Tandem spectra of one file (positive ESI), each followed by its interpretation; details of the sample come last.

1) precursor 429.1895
large, above 40% of base peak:
119.0849 [C9H11+],133.0653 [C9H9O+]
medium, 10-40%:
107.0848 [C8H11+],129.0549 [C6H9O3+],135.0803 [C9H11O+],149.0585 [C9H9O2+]
small, below 10%:
93.0720,105.0699 [C8H9+],111.0445 [C6H7O2+],120.0836,134.0674,136.0818,147.0671
Interpretation: Composition C24H29O7+; not identified further. Confidence 0.94. Eluted at 312 s.

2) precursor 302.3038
large, above 40% of base peak:
302.3054 [C18H40NO2+ (precursor)]
medium, 10-40%:
284.2924 [C18H38NO+]
small, below 10%:
88.0776,106.0864
Interpretation: Composition C18H40NO2+; not identified further. Confidence 1.00. Eluted at 352 s.

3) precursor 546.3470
large, above 40% of base peak:
487.2745 [C23H45NaO7P+]
medium, 10-40%:
104.1057 [C5H14NO+],146.9797 [C2H5NaO4P+],341.3013 [C21H41O3+],488.2775,546.3474 [C26H54NNaO7P+ (precursor)]
small, below 10%:
86.0954 [C5H12N+],184.0712,342.3055,489.2793
Interpretation: Composition C26H54NNaO7P+; not identified further. Likely class: Glycerophospholipids. Confidence 1.00. Eluted at 423 s.

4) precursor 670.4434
large, above 40% of base peak:
670.4442 [C36H65NO8P+ (precursor)]
small, below 10%:
184.0700,311.2826,389.2415 [C20H38O5P+],447.2925,667.4031
Interpretation: [M+H]+ of PC 28:4, C36H64NO8P (rule-based lipid annotation). Eluted at 525 s.

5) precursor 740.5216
large, above 40% of base peak:
599.5024 [C39H67O4+]
medium, 10-40%:
184.0731,226.9488,265.9608,313.2727 [C19H37O3+],558.4833 [C36H64NO3+],559.4864,600.5049,601.5040,682.4791 [C38H69NO7P+],683.4714
small, below 10%:
95.0848 [C7H11+],129.9890,146.9823 [C4H4O4P+],158.9628,200.9504,203.1795 [C15H23+],239.2352 [C16H31O+],314.2738,330.2770 [C22H36NO+],361.2681 [C23H37O3+],740.5106
Interpretation: Composition C41H75NO8P+; not identified further. Likely class: Glycerophospholipids. Confidence 0.99. Eluted at 729 s.

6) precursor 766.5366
large, above 40% of base peak:
164.0090 [C4H7NO4P+],226.9494,625.5149 [C41H69O4+],626.5211 [C37H73NO4P+]
medium, 10-40%:
120.9656,158.9619,184.0723,339.2878 [C21H39O3+],362.9243,622.4839,623.4966,624.5012 [C37H71NO4P+],627.5228,629.4943,720.4600,727.4637,728.4716,763.5092
small, below 10%:
107.0846 [C8H11+],279.2700,340.2928,430.9149
Interpretation: Composition C43H77NO8P+; not identified further. Confidence 0.97. Eluted at 729 s.

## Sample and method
Sample origin: Mus musculus
Acquired on: impact
Preparation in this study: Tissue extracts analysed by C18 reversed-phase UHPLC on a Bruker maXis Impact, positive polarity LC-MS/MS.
Material: cervix
Method: C18 RP-UHPLC positive maXis Impact
